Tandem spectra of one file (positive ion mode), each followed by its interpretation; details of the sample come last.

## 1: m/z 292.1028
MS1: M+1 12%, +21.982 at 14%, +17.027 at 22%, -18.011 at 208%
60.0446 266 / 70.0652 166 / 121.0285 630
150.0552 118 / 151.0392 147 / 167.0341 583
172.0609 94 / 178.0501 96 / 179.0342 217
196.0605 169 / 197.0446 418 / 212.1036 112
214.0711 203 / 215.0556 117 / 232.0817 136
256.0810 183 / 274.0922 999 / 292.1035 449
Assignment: The ion is C11H18NO8+. Retention 1.2 min. Energy setting: 30.
Fragment ions: 60.0446 C2H6NO+; 70.0652 C4H8N+; 121.0285 C7H5O2+; 150.0552 C8H8NO2+; 151.0392 C8H7O3+; 167.0341 C8H7O4+; 172.0609 C7H10NO4+; 178.0501 C9H8NO3+; 179.0342 C9H7O4+; 196.0605 C9H10NO4+ (loss of C2H8O4); 197.0446 C9H9O5+ (loss of C2H9NO3); 214.0711 C9H12NO5+ (loss of C2H6O3); 215.0556 C9H11O6+ (loss of C2H7NO2); 232.0817 C9H14NO6+ (loss of C2H4O2); 256.0810 C11H14NO6+ (loss of 2 H2O); 274.0922 C11H16NO7+ (loss of H2O); 292.1035 C11H18NO8+ precursor

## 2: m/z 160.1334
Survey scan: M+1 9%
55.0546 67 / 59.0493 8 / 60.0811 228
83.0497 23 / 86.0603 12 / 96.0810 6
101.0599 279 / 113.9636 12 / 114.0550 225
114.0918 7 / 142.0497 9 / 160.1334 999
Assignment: The ion is C8H18NO2+. Retention 1.3 min. Energy setting: 30.
Fragment ions: 55.0546 C4H7+; 60.0811 C3H10N+; 83.0497 C5H7O+ (loss of C3H11NO); 86.0603 C4H8NO+ (loss of C4H10O); 101.0599 C5H9O2+ (loss of C3H9N); 160.1334 C8H18NO2+ precursor

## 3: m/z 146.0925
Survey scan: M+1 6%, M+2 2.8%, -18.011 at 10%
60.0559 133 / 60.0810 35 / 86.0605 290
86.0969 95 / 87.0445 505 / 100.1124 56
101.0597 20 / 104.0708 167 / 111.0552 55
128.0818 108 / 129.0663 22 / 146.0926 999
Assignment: C5H11N3O2, seen as [M+H]+. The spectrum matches 4-guanidinobutanoic acid, N=C(N)NCCCC(=O)O (MSI level 2). Retention 1.3 min. Energy setting: 30.
Fragment ions: 86.0605 C4H8NO+ (loss of CH4N2O); 87.0445 C4H7O2+ (piece *CCCC(=O)O); 104.0708 C4H10NO2+ (loss of CH2N2); 111.0552 C5H7N2O+ (loss of H2O + NH3); 128.0818 C5H10N3O+ (loss of H2O); 129.0663 C5H9N2O2+ (loss of NH3); 146.0926 C5H12N3O2+ precursor

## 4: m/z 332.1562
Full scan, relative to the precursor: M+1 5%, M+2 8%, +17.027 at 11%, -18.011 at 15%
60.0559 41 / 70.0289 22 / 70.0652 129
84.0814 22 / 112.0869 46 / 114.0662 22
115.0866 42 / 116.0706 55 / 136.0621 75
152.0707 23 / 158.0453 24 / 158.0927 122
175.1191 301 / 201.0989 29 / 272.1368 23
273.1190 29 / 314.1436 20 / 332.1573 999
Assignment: C12H22N5O6+; most likely C12H21N5O6 as [M+H]+. No structure assigned. Retention 1.3 min. Energy setting: 30.
Fragment ions: 70.0289 C3H4NO+; 70.0652 C4H8N+; 84.0814 C5H10N+; 112.0869 C5H10N3+; 114.0662 C4H8N3O+; 115.0866 C5H11N2O+; 116.0706 C5H10NO2+; 136.0621 C5H6N5+; 152.0707 C8H10NO2+; 158.0453 C6H8NO4+; 158.0927 C6H12N3O2+; 175.1191 C6H15N4O2+; 201.0989 C7H13N4O3+; 273.1190 C10H17N4O5+ (loss of C2H5NO); 332.1573 C12H22N5O6+ precursor

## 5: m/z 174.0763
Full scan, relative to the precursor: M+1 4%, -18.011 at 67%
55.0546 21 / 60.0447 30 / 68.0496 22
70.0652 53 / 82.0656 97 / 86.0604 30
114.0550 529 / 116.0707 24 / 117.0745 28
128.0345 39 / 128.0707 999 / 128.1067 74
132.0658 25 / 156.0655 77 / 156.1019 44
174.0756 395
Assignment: The ion is C7H12NO4+. Retention 1.3 min. Energy setting: 30.
Candidates for C7H13NO5 [M+H-H2O]+, with the chance of each: 2-(2-hydroxyethylamino)pentanedioic acid, O=C(O)CCC(NCCO)C(=O)O (0.30); something else (0.70)
Fragment ions: 70.0652 C4H8N+; 82.0656 C5H8N+ (loss of C2H4O4); 114.0550 C5H8NO2+ (loss of C2H4O2); 128.0707 C6H10NO2+ (loss of CH2O2); 156.0655 C7H10NO3+ (loss of H2O); 174.0756 C7H12NO4+ precursor

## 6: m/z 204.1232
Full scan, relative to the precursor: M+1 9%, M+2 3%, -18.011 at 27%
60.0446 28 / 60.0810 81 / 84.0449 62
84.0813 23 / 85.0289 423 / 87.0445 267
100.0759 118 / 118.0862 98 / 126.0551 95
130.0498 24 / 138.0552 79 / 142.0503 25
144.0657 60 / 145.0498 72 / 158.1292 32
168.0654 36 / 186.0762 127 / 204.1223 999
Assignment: The ion is C9H18NO4+. Retention 1.3 min. Energy setting: 30.
Candidates for C9H18NO4 [M]+, with the chance of each: Acetylcarnitine, CC(=O)OC(CC(=O)O)C[N+](C)(C)C (0.17); [(2R)-4-acetyloxy-2-hydroxy-4-oxobutyl]-trimethylazanium, CC(=O)OC(=O)CC(O)C[N+](C)(C)C (0.04); something else (0.79)
Fragment ions: 60.0446 C2H6NO+; 60.0810 C3H10N+; 84.0449 C4H6NO+; 84.0813 C5H10N+; 85.0289 C4H5O2+; 87.0445 C4H7O2+; 100.0759 C5H10NO+; 118.0862 C5H12NO2+ (loss of C4H6O2); 126.0551 C6H8NO2+ (loss of C3H10O2); 130.0498 C5H8NO3+ (loss of C4H10O); 138.0552 C7H8NO2+ (loss of C2H10O2); 142.0503 C6H8NO3+ (loss of C3H10O); 144.0657 C6H10NO3+ (loss of C3H8O); 145.0498 C6H9O4+ (loss of C3H9N); 204.1223 C9H18NO4+ precursor

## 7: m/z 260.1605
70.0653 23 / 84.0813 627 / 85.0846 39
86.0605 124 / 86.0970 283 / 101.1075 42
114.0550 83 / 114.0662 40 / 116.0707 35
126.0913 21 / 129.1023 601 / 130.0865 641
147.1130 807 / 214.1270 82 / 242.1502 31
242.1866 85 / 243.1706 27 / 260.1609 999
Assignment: C11H22N3O4+; most likely C11H21N3O4 as [M+H]+. No structure assigned. Likely class: Carboxylic acids and derivatives. Retention 1.3 min. Energy setting: 30.
Candidates for C11H21N3O4 [M+H]+, with the chance of each: CC(=O)NC(C)C(=O)NC(CCCCN)C(=O)O (in silico) (0.16); something else (0.84)
Fragment ions: 84.0813 C5H10N+; 86.0605 C4H8NO+; 86.0970 C5H12N+; 101.1075 C5H13N2+; 114.0550 C5H8NO2+; 114.0662 C4H8N3O+; 116.0707 C5H10NO2+; 129.1023 C6H13N2O+; 130.0865 C6H12NO2+; 147.1130 C6H15N2O2+; 260.1609 C11H22N3O4+ precursor

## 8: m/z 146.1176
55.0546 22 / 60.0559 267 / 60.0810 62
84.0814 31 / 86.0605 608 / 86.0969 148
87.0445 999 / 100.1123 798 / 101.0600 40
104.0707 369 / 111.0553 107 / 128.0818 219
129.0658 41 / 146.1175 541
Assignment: The ion is C7H16NO2+. Retention 1.3 min. Energy setting: 30.
Fragment ions: 60.0810 C3H10N+ (loss of C4H6O2); 86.0605 C4H8NO+ (loss of C3H8O); 86.0969 C5H12N+ (loss of C2H4O2); 87.0445 C4H7O2+ (loss of C3H9N); 100.1123 C6H14N+ (loss of CH2O2); 101.0600 C5H9O2+ (loss of C2H7N); 104.0707 C4H10NO2+ (loss of C3H6); 146.1175 C7H16NO2+ precursor

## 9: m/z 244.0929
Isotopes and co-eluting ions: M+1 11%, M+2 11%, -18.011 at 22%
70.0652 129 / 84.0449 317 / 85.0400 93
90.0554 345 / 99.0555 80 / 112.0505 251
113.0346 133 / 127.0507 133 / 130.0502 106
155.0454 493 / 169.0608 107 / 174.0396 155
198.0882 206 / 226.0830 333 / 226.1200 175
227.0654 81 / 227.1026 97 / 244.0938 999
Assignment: The ion is C9H14N3O5+. Retention 1.3 min. Energy setting: 30.
Fragment ions: 70.0652 C4H8N+; 84.0449 C4H6NO+; 85.0400 C3H5N2O+; 90.0554 C3H8NO2+; 99.0555 C4H7N2O+; 112.0505 C4H6N3O+; 113.0346 C4H5N2O2+; 127.0507 C5H7N2O2+; 130.0502 C5H8NO3+; 155.0454 C6H7N2O3+ (loss of C3H7NO2); 169.0608 C7H9N2O3+ (loss of C2H5NO2); 174.0396 C6H8NO5+ (loss of C3H6N2); 198.0882 C8H12N3O3+ (loss of CH2O2); 226.0830 C9H12N3O4+ (loss of H2O); 244.0938 C9H14N3O5+ precursor

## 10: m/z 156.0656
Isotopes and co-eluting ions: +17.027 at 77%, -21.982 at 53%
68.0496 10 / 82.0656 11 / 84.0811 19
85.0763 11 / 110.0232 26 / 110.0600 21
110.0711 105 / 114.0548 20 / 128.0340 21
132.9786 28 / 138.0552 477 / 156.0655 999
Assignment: The ion is C7H10NO3+. Retention 1.3 min. Energy setting: 30.
Fragment ions: 84.0811 C5H10N+ (loss of C2O3); 110.0232 C5H4NO2+ (loss of C2H6O); 110.0600 C6H8NO+ (loss of CH2O2); 114.0548 C5H8NO2+ (loss of C2H2O); 128.0340 C5H6NO3+ (loss of C2H4); 138.0552 C7H8NO2+ (loss of H2O); 156.0655 C7H10NO3+ precursor

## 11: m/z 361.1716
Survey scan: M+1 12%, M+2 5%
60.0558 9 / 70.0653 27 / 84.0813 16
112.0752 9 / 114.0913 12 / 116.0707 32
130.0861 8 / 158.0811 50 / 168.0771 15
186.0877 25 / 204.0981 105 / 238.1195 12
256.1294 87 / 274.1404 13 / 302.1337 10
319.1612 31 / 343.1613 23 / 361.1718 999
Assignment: C14H25N4O7+; most likely C14H24N4O7 as [M+H]+. No structure assigned. Retention 1.3 min. Energy setting: 30.
Candidates for C14H24N4O7 [M+H]+, with the chance of each: CC(=O)NC(CCCN=C1NC(=O)C(CC(O)C(O)CO)N1)C(=O)O (in silico) (0.13); CC(=O)NC(CCCN=C1NC(C)(O)C(O)C(C)(C(=O)O)N1)C(=O)O (0.07); something else (0.80)
Fragment ions: 70.0653 C4H8N+; 84.0813 C5H10N+; 112.0752 C6H10NO+; 114.0913 C6H12NO+; 116.0707 C5H10NO2+; 130.0861 C6H12NO2+; 158.0811 C7H12NO3+; 168.0771 C7H10N3O2+; 186.0877 C7H12N3O3+; 204.0981 C7H14N3O4+; 238.1195 C11H16N3O3+; 256.1294 C11H18N3O4+; 274.1404 C11H20N3O5+ (loss of C3H5NO2); 319.1612 C12H23N4O6+ (loss of C2H2O); 343.1613 C14H23N4O6+ (loss of H2O); 361.1718 C14H25N4O7+ precursor

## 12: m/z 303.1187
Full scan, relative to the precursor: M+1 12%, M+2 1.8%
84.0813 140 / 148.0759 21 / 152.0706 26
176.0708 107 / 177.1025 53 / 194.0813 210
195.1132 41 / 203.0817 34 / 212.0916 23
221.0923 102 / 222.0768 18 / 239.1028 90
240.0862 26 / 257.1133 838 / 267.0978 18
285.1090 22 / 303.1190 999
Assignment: The ion is C12H19N2O7+. Likely class: Carboxylic acids and derivatives. Retention 1.3 min. Energy setting: 30.
Fragment ions: 84.0813 C5H10N+; 176.0708 C10H10NO2+; 177.1025 C10H13N2O+; 194.0813 C10H12NO3+; 195.1132 C10H15N2O2+; 203.0817 C11H11N2O2+; 221.0923 C11H13N2O3+ (loss of CH6O4); 239.1028 C11H15N2O4+ (loss of CH2O2 + H2O); 257.1133 C11H17N2O5+ (loss of CH2O2); 303.1190 C12H19N2O7+ precursor

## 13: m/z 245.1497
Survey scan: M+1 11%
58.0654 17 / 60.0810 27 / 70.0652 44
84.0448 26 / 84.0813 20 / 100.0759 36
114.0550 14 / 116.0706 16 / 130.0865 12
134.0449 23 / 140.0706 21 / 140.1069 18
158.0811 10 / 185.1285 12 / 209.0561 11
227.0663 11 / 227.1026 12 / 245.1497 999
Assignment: The ion is C11H21N2O4+. Retention 1.3 min. Energy setting: 30.
Fragment ions: 58.0654 C3H8N+; 60.0810 C3H10N+; 70.0652 C4H8N+; 84.0448 C4H6NO+; 84.0813 C5H10N+; 100.0759 C5H10NO+; 114.0550 C5H8NO2+; 116.0706 C5H10NO2+; 130.0865 C6H12NO2+; 134.0449 C4H8NO4+; 140.0706 C7H10NO2+; 140.1069 C8H14NO+; 158.0811 C7H12NO3+ (loss of C4H9NO); 185.1285 C9H17N2O2+ (loss of C2H4O2); 245.1497 C11H21N2O4+ precursor

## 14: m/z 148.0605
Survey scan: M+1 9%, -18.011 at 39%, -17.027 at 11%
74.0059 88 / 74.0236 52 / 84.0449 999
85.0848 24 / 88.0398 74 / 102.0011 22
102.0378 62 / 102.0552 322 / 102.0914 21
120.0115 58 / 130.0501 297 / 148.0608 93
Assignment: Putatively glutamic acid (C5H9NO4, [M+H]+): NC(CCC(=O)O)C(=O)O. (Organic acids and derivatives > Carboxylic acids and derivatives). Retention 1.3 min. Energy setting: 30.
Fragment ions: 84.0449 C4H6NO+ (loss of CH2O2 + H2O); 102.0552 C4H8NO2+ (loss of CH2O2); 130.0501 C5H8NO3+ (loss of H2O); 148.0608 C5H10NO4+ precursor

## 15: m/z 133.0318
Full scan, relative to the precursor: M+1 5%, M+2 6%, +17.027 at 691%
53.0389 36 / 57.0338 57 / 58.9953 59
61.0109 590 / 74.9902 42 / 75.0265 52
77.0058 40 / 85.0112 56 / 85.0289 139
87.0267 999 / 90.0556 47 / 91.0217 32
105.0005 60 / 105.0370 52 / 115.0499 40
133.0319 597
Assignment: The ion is C5H9O2S+. Likely class: Lactones. Retention 1.3 min. Energy setting: 30.
Fragment ions: 57.0338 C3H5O+ (loss of C2H4OS); 58.9953 C2H3S+ (loss of C3H6O2); 61.0109 C2H5S+ (loss of C3H4O2); 74.9902 C2H3OS+ (loss of C3H6O); 75.0265 C3H7S+ (loss of C2H2O2); 85.0112 C4H5S+ (loss of CH4O2); 85.0289 C4H5O2+ (loss of CH4S); 87.0267 C4H7S+ (loss of CH2O2); 105.0005 C3H5O2S+ (loss of C2H4); 105.0370 C4H9OS+ (loss of CO); 133.0319 C5H9O2S+ precursor

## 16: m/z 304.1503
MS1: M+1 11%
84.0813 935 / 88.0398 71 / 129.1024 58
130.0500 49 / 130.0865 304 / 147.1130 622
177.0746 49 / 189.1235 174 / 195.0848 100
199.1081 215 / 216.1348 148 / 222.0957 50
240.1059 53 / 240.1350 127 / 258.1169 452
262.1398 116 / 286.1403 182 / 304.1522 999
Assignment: C12H22N3O6+; most likely C12H21N3O6 as [M+H]+. No structure assigned. Likely class: Carboxylic acids and derivatives. Retention 1.3 min. Energy setting: 30.
Fragment ions: 84.0813 C5H10N+; 88.0398 C3H6NO2+; 129.1024 C6H13N2O+; 130.0500 C5H8NO3+; 130.0865 C6H12NO2+; 147.1130 C6H15N2O2+; 189.1235 C8H17N2O3+; 199.1081 C9H15N2O3+; 216.1348 C9H18N3O3+ (loss of C3H4O3); 240.1350 C11H18N3O3+ (loss of CH2O2 + H2O); 262.1398 C10H20N3O5+ (loss of C2H2O); 286.1403 C12H20N3O5+ (loss of H2O); 304.1522 C12H22N3O6+ precursor

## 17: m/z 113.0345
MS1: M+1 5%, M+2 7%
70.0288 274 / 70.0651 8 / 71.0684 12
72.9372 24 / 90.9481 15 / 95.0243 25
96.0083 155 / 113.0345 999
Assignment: Uracil, C4H4N2O2, [M+H]+, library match (level 2). SMILES c1(=O)[nH]ccc(=O)[nH]1. Retention 1.3 min. Energy setting: 30.
Fragment ions: 70.0288 C3H4NO+ (loss of HNCO); 95.0243 C4H3N2O+ (loss of H2O); 96.0083 C4H2NO2+ (loss of NH3); 113.0345 C4H5N2O2+ precursor

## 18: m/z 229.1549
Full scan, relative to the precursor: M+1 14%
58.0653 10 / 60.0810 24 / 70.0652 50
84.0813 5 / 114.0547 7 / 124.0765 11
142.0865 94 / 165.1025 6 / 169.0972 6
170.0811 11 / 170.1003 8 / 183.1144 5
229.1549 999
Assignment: The ion is C11H21N2O3+. Likely class: Carboxylic acids and derivatives. Possibly formed in the source. Retention 1.3 min. Energy setting: 30.
Fragment ions: 58.0653 C3H8N+; 60.0810 C3H10N+; 70.0652 C4H8N+; 84.0813 C5H10N+; 114.0547 C5H8NO2+; 124.0765 C7H10NO+; 142.0865 C7H12NO2+ (loss of C4H9NO); 165.1025 C9H13N2O+ (loss of C2H8O2); 169.0972 C8H13N2O2+ (loss of C3H8O); 170.0811 C8H12NO3+ (loss of C3H9N); 229.1549 C11H21N2O3+ precursor

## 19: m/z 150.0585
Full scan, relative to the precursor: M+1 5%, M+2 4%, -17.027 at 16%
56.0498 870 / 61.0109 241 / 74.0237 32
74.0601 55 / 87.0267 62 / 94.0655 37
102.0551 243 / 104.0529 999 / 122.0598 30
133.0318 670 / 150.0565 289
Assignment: Level 2: Methionine | C5H11NO2S | [M+H]+ | CSCCC(N)C(=O)O. Retention 1.3 min. Energy setting: 30.
Fragment ions: 56.0498 C3H6N+ (loss of C2H6O2S); 61.0109 C2H5S+ (loss of C3H7NO2); 74.0237 C2H4NO2+ (loss of C3H8S); 74.0601 C3H8NO+ (loss of C2H4OS); 87.0267 C4H7S+ (loss of CH5NO2); 102.0551 C4H8NO2+ (loss of CH4S); 104.0529 C4H10NS+ (loss of CH2O2); 133.0318 C5H9O2S+ (loss of NH3)

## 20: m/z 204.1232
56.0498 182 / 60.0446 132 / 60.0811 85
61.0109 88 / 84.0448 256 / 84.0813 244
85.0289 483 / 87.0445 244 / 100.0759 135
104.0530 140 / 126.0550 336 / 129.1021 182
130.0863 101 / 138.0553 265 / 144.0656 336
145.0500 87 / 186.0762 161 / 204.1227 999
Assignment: The ion is C9H18NO4+. Retention 1.4 min. Energy setting: 30.
Fragment ions: 56.0498 C3H6N+; 60.0446 C2H6NO+; 60.0811 C3H10N+; 84.0448 C4H6NO+; 84.0813 C5H10N+; 85.0289 C4H5O2+; 87.0445 C4H7O2+; 100.0759 C5H10NO+; 126.0550 C6H8NO2+ (loss of C3H10O2); 130.0863 C6H12NO2+ (loss of C3H6O2); 138.0553 C7H8NO2+ (loss of C2H10O2); 144.0656 C6H10NO3+ (loss of C3H8O); 145.0500 C6H9O4+ (loss of C3H9N); 204.1227 C9H18NO4+ precursor

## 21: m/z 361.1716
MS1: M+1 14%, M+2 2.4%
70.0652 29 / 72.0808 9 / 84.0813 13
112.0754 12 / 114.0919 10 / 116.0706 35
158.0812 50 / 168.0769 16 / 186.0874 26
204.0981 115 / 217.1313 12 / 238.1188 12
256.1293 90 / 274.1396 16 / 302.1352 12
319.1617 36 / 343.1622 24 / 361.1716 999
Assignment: C14H25N4O7+; most likely C14H24N4O7 as [M+H]+. No structure assigned. Likely class: Carboxylic acids and derivatives. Retention 1.4 min. Energy setting: 30.
Candidates for C14H24N4O7 [M+H]+, with the chance of each: CC(=O)NC(CCCN=C1NC(=O)C(CC(O)C(O)CO)N1)C(=O)O (in silico) (0.13); CC(=O)NC(CCCN=C1NC(C)(O)C(O)C(C)(C(=O)O)N1)C(=O)O (0.07); something else (0.80)
Fragment ions: 70.0652 C4H8N+; 72.0808 C4H10N+; 84.0813 C5H10N+; 112.0754 C6H10NO+; 114.0919 C6H12NO+; 116.0706 C5H10NO2+; 158.0812 C7H12NO3+; 168.0769 C7H10N3O2+; 186.0874 C7H12N3O3+; 204.0981 C7H14N3O4+; 238.1188 C11H16N3O3+; 256.1293 C11H18N3O4+; 274.1396 C11H20N3O5+ (loss of C3H5NO2); 302.1352 C12H20N3O6+ (loss of C2H5NO); 319.1617 C12H23N4O6+ (loss of C2H2O); 343.1622 C14H23N4O6+ (loss of H2O); 361.1716 C14H25N4O7+ precursor

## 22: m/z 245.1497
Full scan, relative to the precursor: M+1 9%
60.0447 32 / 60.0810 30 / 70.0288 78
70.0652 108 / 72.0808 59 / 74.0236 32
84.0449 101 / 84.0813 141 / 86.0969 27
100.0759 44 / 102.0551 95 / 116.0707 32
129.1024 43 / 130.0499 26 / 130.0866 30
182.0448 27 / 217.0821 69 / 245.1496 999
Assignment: The ion is C11H21N2O4+. Likely class: Carboxylic acids and derivatives. Retention 1.4 min. Energy setting: 30.
Fragment ions: 60.0447 C2H6NO+; 60.0810 C3H10N+; 70.0288 C3H4NO+; 70.0652 C4H8N+; 72.0808 C4H10N+; 74.0236 C2H4NO2+; 84.0449 C4H6NO+; 84.0813 C5H10N+; 86.0969 C5H12N+; 100.0759 C5H10NO+; 102.0551 C4H8NO2+; 116.0707 C5H10NO2+; 129.1024 C6H13N2O+; 130.0499 C5H8NO3+; 130.0866 C6H12NO2+; 245.1496 C11H21N2O4+ precursor

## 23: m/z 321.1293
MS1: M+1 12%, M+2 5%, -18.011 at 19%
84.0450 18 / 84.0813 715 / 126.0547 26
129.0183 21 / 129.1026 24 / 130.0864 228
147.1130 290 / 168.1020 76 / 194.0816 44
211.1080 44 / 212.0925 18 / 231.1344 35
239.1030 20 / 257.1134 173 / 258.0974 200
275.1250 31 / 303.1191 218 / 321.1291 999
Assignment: C12H21N2O8+; most likely C12H20N2O8 as [M+H]+. No structure assigned. Likely class: Carboxylic acids and derivatives. Retention 1.4 min. Energy setting: 30.
Candidates for C12H20N2O8 [M+H]+, with the chance of each: NC(CCCCNC(=O)C(O)(CC(=O)O)CC(=O)O)C(=O)O (0.16); NCCCCC(NC(=O)C(O)(CC(=O)O)CC(=O)O)C(=O)O (in silico) (0.03); NCCCCC(N)C(=O)OC(=O)CC(O)(CC(=O)O)C(=O)O (0.03); NC(CCCCNC(=O)CC(O)(CC(=O)O)C(=O)O)C(=O)O (in silico) (0.03); something else (0.75)
Fragment ions: 84.0813 C5H10N+; 130.0864 C6H12NO2+; 147.1130 C6H15N2O2+; 168.1020 C9H14NO2+; 194.0816 C10H12NO3+; 211.1080 C10H15N2O3+; 231.1344 C10H19N2O4+ (loss of C2H2O4); 257.1134 C11H17N2O5+ (loss of CH2O2 + H2O); 258.0974 C11H16NO6+ (loss of CH5NO2); 275.1250 C11H19N2O6+ (loss of CH2O2); 303.1191 C12H19N2O7+ (loss of H2O); 321.1291 C12H21N2O8+ precursor

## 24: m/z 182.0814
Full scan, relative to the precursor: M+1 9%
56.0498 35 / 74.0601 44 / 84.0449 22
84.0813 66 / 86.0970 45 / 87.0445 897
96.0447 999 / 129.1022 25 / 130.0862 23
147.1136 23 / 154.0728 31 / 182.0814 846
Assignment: The ion is C9H12NO3+. Retention 1.4 min. Energy setting: 30.
Candidates for C9H11NO3 [M+H]+, with the chance of each: 4-(4-oxo-1-pyridinyl)butanoic acid, O=C(O)CCCn1ccc(=O)cc1 (0.37); O=C([O-])CCC[n+]1cccc(O)c1 (in silico) (0.03); something else (0.60)
Fragment ions: 74.0601 C3H8NO+; 84.0813 C5H10N+ (loss of C4H2O3); 87.0445 C4H7O2+ (loss of C5H5NO); 96.0447 C5H6NO+ (loss of C4H6O2); 182.0814 C9H12NO3+ precursor

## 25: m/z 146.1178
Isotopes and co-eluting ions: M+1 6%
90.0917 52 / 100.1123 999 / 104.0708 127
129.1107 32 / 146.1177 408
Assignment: The ion is C7H16NO2+. Likely class: Carboxylic acids and derivatives. Retention 1.4 min. Energy setting: 30.
Fragment ions: 90.0917 C4H12NO+ (loss of C3H4O); 100.1123 C6H14N+ (loss of CH2O2); 104.0708 C4H10NO2+ (loss of C3H6); 146.1177 C7H16NO2+ precursor

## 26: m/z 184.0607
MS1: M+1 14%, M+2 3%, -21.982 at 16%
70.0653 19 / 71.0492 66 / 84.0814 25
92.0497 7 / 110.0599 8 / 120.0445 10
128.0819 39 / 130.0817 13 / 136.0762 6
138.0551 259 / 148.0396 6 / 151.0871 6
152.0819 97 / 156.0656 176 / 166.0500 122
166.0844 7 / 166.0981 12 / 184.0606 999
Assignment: C8H10NO4+; most likely C8H9NO4 as [M+H]+. No structure assigned. Retention 1.4 min. Energy setting: 30.
Fragment ions: 70.0653 C4H8N+; 71.0492 C4H7O+; 84.0814 C5H10N+ (loss of C3O4); 138.0551 C7H8NO2+ (loss of CH2O2); 156.0656 C7H10NO3+ (loss of CO); 166.0500 C8H8NO3+ (loss of H2O); 184.0606 C8H10NO4+ precursor

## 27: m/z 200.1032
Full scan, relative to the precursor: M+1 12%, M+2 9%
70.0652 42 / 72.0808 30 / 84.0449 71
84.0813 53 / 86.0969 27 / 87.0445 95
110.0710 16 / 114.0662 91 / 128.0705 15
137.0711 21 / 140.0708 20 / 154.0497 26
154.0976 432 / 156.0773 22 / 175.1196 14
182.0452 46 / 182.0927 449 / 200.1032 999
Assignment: The ion is C8H14N3O3+. Retention 1.5 min. Energy setting: 30.
Fragment ions: 70.0652 C4H8N+; 72.0808 C4H10N+; 84.0449 C4H6NO+; 84.0813 C5H10N+; 86.0969 C5H12N+; 87.0445 C4H7O2+; 114.0662 C4H8N3O+ (loss of C4H6O2); 137.0711 C7H9N2O+ (loss of CH5NO2); 140.0708 C7H10NO2+ (loss of CH4N2O); 154.0497 C7H8NO3+ (loss of CH6N2); 154.0976 C7H12N3O+ (loss of CH2O2); 156.0773 C6H10N3O2+ (loss of C2H4O); 182.0927 C8H12N3O2+ (loss of H2O); 200.1032 C8H14N3O3+ precursor

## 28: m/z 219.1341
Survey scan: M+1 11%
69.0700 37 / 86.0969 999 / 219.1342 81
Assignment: C9H19N2O4+; most likely C9H18N2O4 as [M+H]+. No structure assigned. Likely class: Carboxylic acids and derivatives. Retention 1.5 min. Energy setting: 30.
Candidates for C9H18N2O4 [M+H]+, with the chance of each: isoleucylserine, CCC(C)C(N)C(=O)NC(CO)C(=O)O (0.19); something else (0.81)
Fragment ions: 86.0969 C5H12N+; 219.1342 C9H19N2O4+ precursor

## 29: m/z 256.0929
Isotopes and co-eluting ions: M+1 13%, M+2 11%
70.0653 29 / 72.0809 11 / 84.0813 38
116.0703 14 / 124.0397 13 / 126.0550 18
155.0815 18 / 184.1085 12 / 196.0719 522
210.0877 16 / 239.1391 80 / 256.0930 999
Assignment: The ion is C10H14N3O5+. Retention 1.5 min. Energy setting: 30.
Fragment ions: 70.0653 C4H8N+; 84.0813 C5H10N+; 196.0719 C8H10N3O3+ (loss of C2H4O2); 256.0930 C10H14N3O5+ precursor

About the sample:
Mass spectrometer: Thermo Q Exactive Orbitrap
Run type: pooled QC
Sample: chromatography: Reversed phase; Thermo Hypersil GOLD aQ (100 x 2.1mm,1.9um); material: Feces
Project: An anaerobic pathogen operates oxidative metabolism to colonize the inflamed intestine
